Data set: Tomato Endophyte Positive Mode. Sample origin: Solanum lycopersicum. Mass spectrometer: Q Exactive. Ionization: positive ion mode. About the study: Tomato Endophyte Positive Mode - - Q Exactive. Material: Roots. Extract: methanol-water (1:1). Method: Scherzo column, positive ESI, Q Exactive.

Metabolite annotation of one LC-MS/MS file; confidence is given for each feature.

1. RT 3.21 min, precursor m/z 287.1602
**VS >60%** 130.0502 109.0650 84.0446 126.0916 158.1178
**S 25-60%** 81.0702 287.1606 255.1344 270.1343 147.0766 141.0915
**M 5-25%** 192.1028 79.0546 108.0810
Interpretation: C13H23N2O5+; most likely C13H22N2O5 as [M+H]+. No structure assigned. Likely class: Carboxylic acids and derivatives. Estimated probability 0.93.
Fragment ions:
- 79.0546 C6H7+
- 81.0702 C6H9+
- 84.0446 C4H6NO+
- 108.0810 C7H10N+
- 109.0650 C7H9O+
- 126.0916 C7H12NO+
- 130.0502 C5H8NO3+
- 141.0915 C8H13O2+
- 147.0766 C5H11N2O3+
- 158.1178 C8H16NO2+
- 192.1028 C11H14NO2+
- 255.1344 C12H19N2O4+
- 270.1343 C13H20NO5+
- 287.1606 C13H23N2O5+ (precursor)

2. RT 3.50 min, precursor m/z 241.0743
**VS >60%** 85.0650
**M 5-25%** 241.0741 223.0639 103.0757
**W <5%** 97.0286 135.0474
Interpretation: C8H17O6S+; most likely C8H16O6S as [M+H]+. No structure assigned. Estimated probability 0.96.
Fragment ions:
- 85.0650 C5H9O+
- 103.0757 C5H11O2+
- 223.0639 C8H15O5S+
- 241.0741 C8H17O6S+ (precursor)

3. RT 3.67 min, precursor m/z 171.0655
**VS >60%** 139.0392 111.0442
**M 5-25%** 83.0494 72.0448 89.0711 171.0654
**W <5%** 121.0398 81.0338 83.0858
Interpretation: C8H11O4+; most likely C8H10O4 as [M+H]+. No structure assigned. Estimated probability 0.92.
Fragment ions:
- 83.0494 C5H7O+
- 111.0442 C6H7O2+
- 139.0392 C7H7O3+
- 171.0654 C8H11O4+ (precursor)

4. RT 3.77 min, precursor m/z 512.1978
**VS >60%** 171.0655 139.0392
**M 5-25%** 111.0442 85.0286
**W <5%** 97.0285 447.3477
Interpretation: C20H34NO14+; most likely C20H30O14 as [M+NH4]+. No structure assigned. Estimated probability 0.99.
Fragment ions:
- 85.0286 C4H5O2+
- 111.0442 C6H7O2+
- 139.0392 C7H7O3+
- 171.0655 C8H11O4+

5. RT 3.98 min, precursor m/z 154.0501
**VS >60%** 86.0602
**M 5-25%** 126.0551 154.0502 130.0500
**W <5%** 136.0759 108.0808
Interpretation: The ion is C7H8NO3+. May be an in-source fragment. Estimated probability 1.00.
Fragment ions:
- 126.0551 C6H8NO2+
- 154.0502 C7H8NO3+ (precursor)

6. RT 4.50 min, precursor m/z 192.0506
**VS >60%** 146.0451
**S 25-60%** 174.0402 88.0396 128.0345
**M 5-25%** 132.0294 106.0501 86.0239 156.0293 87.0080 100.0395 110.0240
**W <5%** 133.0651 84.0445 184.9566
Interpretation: C6H10NO6+; most likely C6H9NO6 as [M+H]+. No structure assigned. Likely class: Carboxylic acids and derivatives. Estimated probability 0.98.
Structure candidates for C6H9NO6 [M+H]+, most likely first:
- 2-amino-3-(2-carboxyacetyl)oxypropanoic acid, NC(COC(=O)CC(=O)O)C(=O)O 0.23
- O=C(O)CC(=O)NC(CO)C(=O)O (in silico) 0.09
- none of these 0.68
Fragment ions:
- 84.0445 C4H6NO+
- 86.0239 C3H4NO2+
- 87.0080 C3H3O3+
- 88.0396 C3H6NO2+
- 100.0395 C4H6NO2+
- 106.0501 C3H8NO3+
- 110.0240 C5H4NO2+
- 128.0345 C5H6NO3+
- 132.0294 C4H6NO4+
- 146.0451 C5H8NO4+
- 156.0293 C6H6NO4+
- 174.0402 C6H8NO5+

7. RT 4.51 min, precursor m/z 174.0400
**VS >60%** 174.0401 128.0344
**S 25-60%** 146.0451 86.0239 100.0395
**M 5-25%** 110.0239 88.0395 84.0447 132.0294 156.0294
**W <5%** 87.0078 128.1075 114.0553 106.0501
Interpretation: The ion is C6H8NO5+. Estimated probability 1.00.
Fragment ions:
- 84.0447 C4H6NO+
- 86.0239 C3H4NO2+
- 87.0078 C3H3O3+
- 88.0395 C3H6NO2+
- 100.0395 C4H6NO2+
- 110.0239 C5H4NO2+
- 128.0344 C5H6NO3+
- 132.0294 C4H6NO4+
- 146.0451 C5H8NO4+
- 156.0294 C6H6NO4+
- 174.0401 C6H8NO5+ (precursor)

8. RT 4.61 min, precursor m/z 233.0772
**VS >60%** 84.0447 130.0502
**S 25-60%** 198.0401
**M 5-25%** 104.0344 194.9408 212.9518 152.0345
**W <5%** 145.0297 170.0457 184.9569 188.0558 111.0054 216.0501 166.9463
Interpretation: C8H13N2O6+; most likely C8H12N2O6 as [M+H]+. No structure assigned. Likely class: Carboxylic acids and derivatives. Estimated probability 0.99.
Structure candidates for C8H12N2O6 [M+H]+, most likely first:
- 5-amino-2-[(2-carboxyacetyl)amino]-5-oxopentanoic acid, NC(=O)CCC(NC(=O)CC(=O)O)C(=O)O (in silico) 0.19
- none of these 0.81
Fragment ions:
- 84.0447 C4H6NO+
- 104.0344 C3H6NO3+
- 130.0502 C5H8NO3+
- 152.0345 C7H6NO3+
- 170.0457 C7H8NO4+
- 188.0558 C7H10NO5+
- 198.0401 C8H8NO5+
- 216.0501 C8H10NO6+

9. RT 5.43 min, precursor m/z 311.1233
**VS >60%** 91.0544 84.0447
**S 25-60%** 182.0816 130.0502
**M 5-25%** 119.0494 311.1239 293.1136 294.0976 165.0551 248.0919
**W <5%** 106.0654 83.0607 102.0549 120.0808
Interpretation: C14H19N2O6+; most likely C14H18N2O6 as [M+H]+. No structure assigned. Likely class: Carboxylic acids and derivatives. Estimated probability 0.99.
Fragment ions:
- 84.0447 C4H6NO+
- 91.0544 C7H7+
- 106.0654 C7H8N+
- 119.0494 C8H7O+
- 130.0502 C5H8NO3+
- 165.0551 C9H9O3+
- 182.0816 C9H12NO3+
- 248.0919 C13H14NO4+
- 293.1136 C14H17N2O5+
- 294.0976 C14H16NO6+
- 311.1239 C14H19N2O6+ (precursor)

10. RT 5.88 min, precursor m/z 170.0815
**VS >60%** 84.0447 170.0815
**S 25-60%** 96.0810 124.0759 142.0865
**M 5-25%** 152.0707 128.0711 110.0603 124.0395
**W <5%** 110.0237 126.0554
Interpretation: The ion is C8H12NO3+. Estimated probability 1.00.
Fragment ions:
- 84.0447 C4H6NO+
- 96.0810 C6H10N+
- 110.0237 C5H4NO2+
- 110.0603 C6H8NO+
- 124.0395 C6H6NO2+
- 124.0759 C7H10NO+
- 128.0711 C6H10NO2+
- 142.0865 C7H12NO2+
- 152.0707 C8H10NO2+
- 170.0815 C8H12NO3+ (precursor)

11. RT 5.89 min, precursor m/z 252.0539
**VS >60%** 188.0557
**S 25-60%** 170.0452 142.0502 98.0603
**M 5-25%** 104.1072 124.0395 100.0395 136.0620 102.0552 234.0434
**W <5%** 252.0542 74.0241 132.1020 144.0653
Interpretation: C8H14NO6S+; most likely C8H13NO6S as [M+H]+. No structure assigned. Estimated probability 0.99.
Structure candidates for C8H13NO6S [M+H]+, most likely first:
- CS(=O)CCC(NC(=O)CC(=O)O)C(=O)O (in silico) 0.22
- none of these 0.78
Fragment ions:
- 74.0241 C2H4NO2+
- 98.0603 C5H8NO+
- 100.0395 C4H6NO2+
- 102.0552 C4H8NO2+
- 104.1072 C5H14NO+
- 124.0395 C6H6NO2+
- 142.0502 C6H8NO3+
- 170.0452 C7H8NO4+
- 188.0557 C7H10NO5+
- 234.0434 C8H12NO5S+
- 252.0542 C8H14NO6S+ (precursor)

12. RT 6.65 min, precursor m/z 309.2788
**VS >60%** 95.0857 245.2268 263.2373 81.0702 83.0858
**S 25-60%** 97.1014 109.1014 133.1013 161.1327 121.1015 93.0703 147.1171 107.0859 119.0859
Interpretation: The ion is C20H37O2+. Likely class: Fatty Acyls. Estimated probability 1.00.
Fragment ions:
- 81.0702 C6H9+
- 83.0858 C6H11+
- 93.0703 C7H9+
- 95.0857 C7H11+
- 97.1014 C7H13+
- 107.0859 C8H11+
- 109.1014 C8H13+
- 119.0859 C9H11+
- 121.1015 C9H13+
- 133.1013 C10H13+
- 147.1171 C11H15+
- 161.1327 C12H17+
- 245.2268 C18H29+
- 263.2373 C18H31O+

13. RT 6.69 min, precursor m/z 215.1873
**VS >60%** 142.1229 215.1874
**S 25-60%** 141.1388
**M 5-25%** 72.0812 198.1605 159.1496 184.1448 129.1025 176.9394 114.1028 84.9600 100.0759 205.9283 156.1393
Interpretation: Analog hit: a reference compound | CCCC(=O)NCCCCN=C(N)N | [M+H]+ | delta +14.0157 | +CH2. Formula C10H22N4O, [M+H]+. The scaffold is a hypothesis.
Fragment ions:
- 72.0812 C4H10N+
- 100.0759 C5H10NO+
- 114.1028 C5H12N3+
- 129.1025 C6H13N2O+
- 141.1388 C8H17N2+
- 142.1229 C8H16NO+
- 156.1393 C9H18NO+
- 159.1496 C8H19N2O+
- 184.1448 C9H18N3O+
- 198.1605 C10H20N3O+
- 215.1874 C10H23N4O+ (precursor)

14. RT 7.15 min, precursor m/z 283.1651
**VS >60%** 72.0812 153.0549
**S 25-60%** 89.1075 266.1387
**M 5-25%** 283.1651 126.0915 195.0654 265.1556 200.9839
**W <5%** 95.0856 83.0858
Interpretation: C14H23N2O4+; most likely C14H22N2O4 as [M+H]+. No structure assigned. Likely class: Phenols. Estimated probability 1.00.
Fragment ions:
- 72.0812 C4H10N+
- 89.1075 C4H13N2+
- 126.0915 C7H12NO+
- 153.0549 C8H9O3+
- 195.0654 C10H11O4+
- 265.1556 C14H21N2O3+
- 266.1387 C14H20NO4+
- 283.1651 C14H23N2O4+ (precursor)

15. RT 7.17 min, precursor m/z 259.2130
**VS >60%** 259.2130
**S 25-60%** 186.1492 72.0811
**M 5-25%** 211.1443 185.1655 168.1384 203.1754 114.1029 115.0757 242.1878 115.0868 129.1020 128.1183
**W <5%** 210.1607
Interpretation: C12H27N4O2+; most likely C12H26N4O2 as [M+H]+. No structure assigned. Estimated probability 0.78.
Fragment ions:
- 72.0811 C4H10N+
- 114.1029 C5H12N3+
- 115.0757 C6H11O2+
- 115.0868 C5H11N2O+
- 128.1183 C6H14N3+
- 129.1020 C6H13N2O+
- 168.1384 C10H18NO+
- 185.1655 C10H21N2O+
- 186.1492 C10H20NO2+
- 203.1754 C10H23N2O2+
- 210.1607 C11H20N3O+
- 242.1878 C12H24N3O2+
- 259.2130 C12H27N4O2+ (precursor)

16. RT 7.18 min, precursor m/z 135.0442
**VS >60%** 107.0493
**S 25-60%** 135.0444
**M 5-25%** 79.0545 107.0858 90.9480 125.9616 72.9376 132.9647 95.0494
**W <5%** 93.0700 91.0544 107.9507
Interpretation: The ion is C8H7O2+. Estimated probability 1.00.
Structure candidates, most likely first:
- Mandelic acid, O=C(O)C(O)c1ccccc1 as [M+H-H2O]+ 0.09
- Phenoxyacetic acid, O=C(O)COc1ccccc1 as [M+H-H2O]+ 0.05
- 4-hydroxyphenylacetic acid, O=C(O)Cc1ccc(O)cc1 as [M+H-H2O]+ 0.04
- 2-Coumaranone, O=C1Cc2ccccc2O1 as [M+H]+ 0.04
- 3-Hydroxyphenylacetic acid, O=C(O)Cc1cccc(O)c1 as [M+H-H2O]+ 0.03
- none of these 0.75
Fragment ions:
- 79.0545 C6H7+
- 107.0493 C7H7O+
- 135.0444 C8H7O2+ (precursor)

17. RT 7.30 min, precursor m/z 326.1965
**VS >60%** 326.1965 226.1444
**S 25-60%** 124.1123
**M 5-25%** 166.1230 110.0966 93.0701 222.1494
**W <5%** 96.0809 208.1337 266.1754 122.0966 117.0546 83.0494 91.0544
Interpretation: The ion is C17H28NO5+. Likely class: Tropane alkaloids. Estimated probability 1.00.
Fragment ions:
- 93.0701 C7H9+
- 96.0809 C6H10N+
- 110.0966 C7H12N+
- 122.0966 C8H12N+
- 124.1123 C8H14N+
- 166.1230 C10H16NO+
- 208.1337 C12H18NO2+
- 222.1494 C13H20NO2+
- 226.1444 C12H20NO3+
- 266.1754 C15H24NO3+
- 326.1965 C17H28NO5+ (precursor)

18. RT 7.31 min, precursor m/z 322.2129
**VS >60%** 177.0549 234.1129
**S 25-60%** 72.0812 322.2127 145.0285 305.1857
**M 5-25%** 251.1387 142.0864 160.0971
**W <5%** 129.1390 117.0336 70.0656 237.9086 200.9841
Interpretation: C17H28N3O3+; most likely C17H27N3O3 as [M+H]+. No structure assigned. Estimated probability 0.99.
Structure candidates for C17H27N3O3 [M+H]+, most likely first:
- COc1cc(C=CC(=O)NCCCNCCCCN)ccc1O (in silico) 0.18
- COc1cc(C=CC(=O)NCCCCNCCCN)ccc1O 0.16
- none of these 0.66
Fragment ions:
- 72.0812 C4H10N+
- 117.0336 C8H5O+
- 129.1390 C7H17N2+
- 142.0864 C7H12NO2+
- 145.0285 C9H5O2+
- 160.0971 C7H14NO3+
- 177.0549 C10H9O3+
- 234.1129 C13H16NO3+
- 251.1387 C13H19N2O3+
- 305.1857 C17H25N2O3+
- 322.2127 C17H28N3O3+ (precursor)

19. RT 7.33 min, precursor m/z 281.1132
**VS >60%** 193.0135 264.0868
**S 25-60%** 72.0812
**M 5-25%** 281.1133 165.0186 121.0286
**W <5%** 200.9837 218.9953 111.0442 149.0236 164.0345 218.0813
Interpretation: The ion is C13H17N2O5+. Likely class: Benzene and substituted derivatives. Estimated probability 1.00.
Fragment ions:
- 72.0812 C4H10N+
- 121.0286 C7H5O2+
- 165.0186 C8H5O4+
- 193.0135 C9H5O5+
- 264.0868 C13H14NO5+
- 281.1133 C13H17N2O5+ (precursor)

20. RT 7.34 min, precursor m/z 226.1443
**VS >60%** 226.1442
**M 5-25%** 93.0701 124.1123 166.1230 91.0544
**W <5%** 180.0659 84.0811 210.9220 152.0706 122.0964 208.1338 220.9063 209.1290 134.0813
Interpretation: The ion is C12H20NO3+. Estimated probability 0.99.
Fragment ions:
- 84.0811 C5H10N+
- 91.0544 C7H7+
- 93.0701 C7H9+
- 122.0964 C8H12N+
- 124.1123 C8H14N+
- 134.0813 C5H12NO3+
- 152.0706 C8H10NO2+
- 166.1230 C10H16NO+
- 208.1338 C12H18NO2+
- 226.1442 C12H20NO3+ (precursor)

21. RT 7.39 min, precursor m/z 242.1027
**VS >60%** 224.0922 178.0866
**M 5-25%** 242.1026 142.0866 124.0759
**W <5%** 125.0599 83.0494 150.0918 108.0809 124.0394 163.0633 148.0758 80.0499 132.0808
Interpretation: C11H16NO5+; most likely C11H15NO5 as [M+H]+. No structure assigned. Estimated probability 0.99.
Structure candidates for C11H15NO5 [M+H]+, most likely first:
- CC(C)C(NC=C1C(=O)CCOC1=O)C(=O)O 0.16
- CC(C)C(NC(=O)c1ccc(CO)o1)C(=O)O (in silico) 0.04
- none of these 0.80
Fragment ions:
- 124.0759 C7H10NO+
- 125.0599 C7H9O2+
- 142.0866 C7H12NO2+
- 178.0866 C10H12NO2+
- 224.0922 C11H14NO4+
- 242.1026 C11H16NO5+ (precursor)

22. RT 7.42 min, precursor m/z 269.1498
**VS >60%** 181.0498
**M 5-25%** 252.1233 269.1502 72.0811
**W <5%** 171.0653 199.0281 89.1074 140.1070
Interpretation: C13H21N2O4+; most likely C13H20N2O4 as [M+H]+. No structure assigned. Likely class: Benzene and substituted derivatives. Estimated probability 0.96.
Structure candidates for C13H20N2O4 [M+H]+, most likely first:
- COc1cc(C(=O)NCCCCN)cc(OC)c1O (in silico) 0.21
- none of these 0.79
Fragment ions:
- 72.0811 C4H10N+
- 171.0653 C8H11O4+
- 181.0498 C9H9O4+
- 252.1233 C13H18NO4+
- 269.1502 C13H21N2O4+ (precursor)

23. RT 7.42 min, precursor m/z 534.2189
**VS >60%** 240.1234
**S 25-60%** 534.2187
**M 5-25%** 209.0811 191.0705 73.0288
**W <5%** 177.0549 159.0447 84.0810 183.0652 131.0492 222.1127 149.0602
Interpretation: Precursor ion composition C23H36NO13+; no structure assigned.
Fragment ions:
- 73.0288 C3H5O2+
- 159.0447 C10H7O2+
- 177.0549 C10H9O3+
- 191.0705 C11H11O3+
- 209.0811 C11H13O4+
- 240.1234 C12H18NO4+
- 534.2187 C23H36NO13+ (precursor)

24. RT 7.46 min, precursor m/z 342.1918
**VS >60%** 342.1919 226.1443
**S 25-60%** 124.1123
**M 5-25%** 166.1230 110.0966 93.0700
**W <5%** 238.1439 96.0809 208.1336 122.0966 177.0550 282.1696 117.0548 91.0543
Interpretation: The ion is best explained as C17H28NO6+.
Fragment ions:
- 93.0700 C7H9+
- 96.0809 C6H10N+
- 110.0966 C7H12N+
- 124.1123 C8H14N+
- 166.1230 C10H16NO+
- 208.1336 C12H18NO2+
- 226.1443 C12H20NO3+
- 238.1439 C13H20NO3+
- 342.1919 C17H28NO6+ (precursor)

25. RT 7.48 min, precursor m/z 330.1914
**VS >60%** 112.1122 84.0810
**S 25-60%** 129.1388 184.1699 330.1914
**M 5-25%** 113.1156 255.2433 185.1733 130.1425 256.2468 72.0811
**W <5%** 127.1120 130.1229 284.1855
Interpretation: The ion is C16H28NO6+. Estimated probability 0.92.
Fragment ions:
- 72.0811 C4H10N+
- 84.0810 C5H10N+
- 112.1122 C7H14N+
- 127.1120 C8H15O+
- 130.1229 C7H16NO+
- 184.1699 C11H22NO+
- 330.1914 C16H28NO6+ (precursor)

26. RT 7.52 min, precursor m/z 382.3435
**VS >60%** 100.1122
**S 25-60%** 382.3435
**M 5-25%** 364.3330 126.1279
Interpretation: C22H44N3O2+; most likely C22H43N3O2 as [M+H]+. No structure assigned. Estimated probability 0.82.
Fragment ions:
- 100.1122 C6H14N+
- 126.1279 C8H16N+
- 364.3330 C22H42N3O+
- 382.3435 C22H44N3O2+ (precursor)

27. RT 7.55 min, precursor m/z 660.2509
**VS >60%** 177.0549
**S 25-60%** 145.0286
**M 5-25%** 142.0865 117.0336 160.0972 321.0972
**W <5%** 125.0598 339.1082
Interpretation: Tentative composition C29H42NO16+. Estimated probability 0.84.
Fragment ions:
- 117.0336 C8H5O+
- 125.0598 C7H9O2+
- 142.0865 C7H12NO2+
- 145.0286 C9H5O2+
- 160.0972 C7H14NO3+
- 177.0549 C10H9O3+
- 321.0972 C16H17O7+

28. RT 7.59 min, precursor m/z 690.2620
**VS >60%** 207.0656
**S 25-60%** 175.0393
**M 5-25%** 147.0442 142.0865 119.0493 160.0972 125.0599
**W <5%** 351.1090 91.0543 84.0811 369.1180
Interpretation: Level 4: C30H44NO17+.
Fragment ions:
- 91.0543 C7H7+
- 119.0493 C8H7O+
- 125.0599 C7H9O2+
- 147.0442 C9H7O2+
- 160.0972 C7H14NO3+
- 175.0393 C10H7O3+
- 207.0656 C11H11O4+
- 351.1090 C17H19O8+

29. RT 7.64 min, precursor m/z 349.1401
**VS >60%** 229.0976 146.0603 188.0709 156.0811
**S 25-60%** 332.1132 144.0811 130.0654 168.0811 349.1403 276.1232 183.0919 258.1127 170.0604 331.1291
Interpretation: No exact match. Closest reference: 1-beta-D-Glucopyranosyl-L-tryptophan, NC(Cc1cn(C2OC(CO)C(O)C(O)C2O)c2ccccc12)C(=O)O ([M+H]+ 367.1500), shifted by -18.0106 (-H2O). Ion formula C17H21N2O6+. Most simply water lost: an anhydro form, or an in-source dehydration ion of the same compound, position undetermined. The formula is firmer than the structure.
Fragment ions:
- 130.0654 C9H8N+
- 144.0811 C10H10N+
- 146.0603 C9H8NO+
- 156.0811 C11H10N+
- 168.0811 C12H10N+
- 170.0604 C11H8NO+
- 183.0919 C12H11N2+
- 188.0709 C11H10NO2+
- 229.0976 C13H13N2O2+
- 258.1127 C15H16NO3+
- 276.1232 C15H18NO4+
- 332.1132 C17H18NO6+
- 349.1403 C17H21N2O6+ (precursor)

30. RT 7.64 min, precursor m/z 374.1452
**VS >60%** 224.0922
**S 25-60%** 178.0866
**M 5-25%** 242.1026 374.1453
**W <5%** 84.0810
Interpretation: The ion is C16H24NO9+. Estimated probability 0.92.
Fragment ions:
- 178.0866 C10H12NO2+
- 224.0922 C11H14NO4+
- 242.1026 C11H16NO5+
- 374.1453 C16H24NO9+ (precursor)

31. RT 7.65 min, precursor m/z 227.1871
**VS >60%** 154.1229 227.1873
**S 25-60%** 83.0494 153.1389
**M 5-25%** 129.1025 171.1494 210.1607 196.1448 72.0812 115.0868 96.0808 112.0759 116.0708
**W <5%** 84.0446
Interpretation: C11H23N4O+; most likely C11H22N4O as [M+H]+. No structure assigned. Estimated probability 0.90.
Structure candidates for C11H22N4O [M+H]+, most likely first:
- CC=C(C)C(=O)NCCCCNC(=N)NC (in silico) 0.07
- CNC(=N)NCCCCNC(=O)C=C(C)C (in silico) 0.05
- none of these 0.88
Fragment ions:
- 72.0812 C4H10N+
- 83.0494 C5H7O+
- 84.0446 C4H6NO+
- 96.0808 C6H10N+
- 112.0759 C6H10NO+
- 115.0868 C5H11N2O+
- 129.1025 C6H13N2O+
- 153.1389 C9H17N2+
- 154.1229 C9H16NO+
- 171.1494 C9H19N2O+
- 196.1448 C10H18N3O+
- 210.1607 C11H20N3O+
- 227.1873 C11H23N4O+ (precursor)

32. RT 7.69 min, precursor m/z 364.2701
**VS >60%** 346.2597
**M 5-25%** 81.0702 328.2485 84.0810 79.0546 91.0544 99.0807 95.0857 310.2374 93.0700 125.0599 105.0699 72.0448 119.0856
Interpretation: C18H38NO6+; most likely C18H37NO6 as [M+H]+. No structure assigned. Estimated probability 0.97.
Fragment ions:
- 72.0448 C3H6NO+
- 79.0546 C6H7+
- 81.0702 C6H9+
- 84.0810 C5H10N+
- 91.0544 C7H7+
- 93.0700 C7H9+
- 95.0857 C7H11+
- 99.0807 C6H11O+
- 105.0699 C8H9+
- 119.0856 C9H11+
- 125.0599 C7H9O2+
- 310.2374 C18H32NO3+
- 328.2485 C18H34NO4+
- 346.2597 C18H36NO5+

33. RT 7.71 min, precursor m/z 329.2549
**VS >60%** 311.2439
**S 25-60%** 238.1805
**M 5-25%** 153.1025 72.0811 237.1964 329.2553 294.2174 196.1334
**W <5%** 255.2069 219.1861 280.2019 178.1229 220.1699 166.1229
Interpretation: Tentative composition C16H33N4O3+. Estimated probability 0.89.
Fragment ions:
- 72.0811 C4H10N+
- 153.1025 C8H13N2O+
- 178.1229 C11H16NO+
- 196.1334 C11H18NO2+
- 219.1861 C14H23N2+
- 237.1964 C14H25N2O+
- 238.1805 C14H24NO2+
- 255.2069 C14H27N2O2+
- 280.2019 C15H26N3O2+
- 294.2174 C16H28N3O2+
- 311.2439 C16H31N4O2+
- 329.2553 C16H33N4O3+ (precursor)
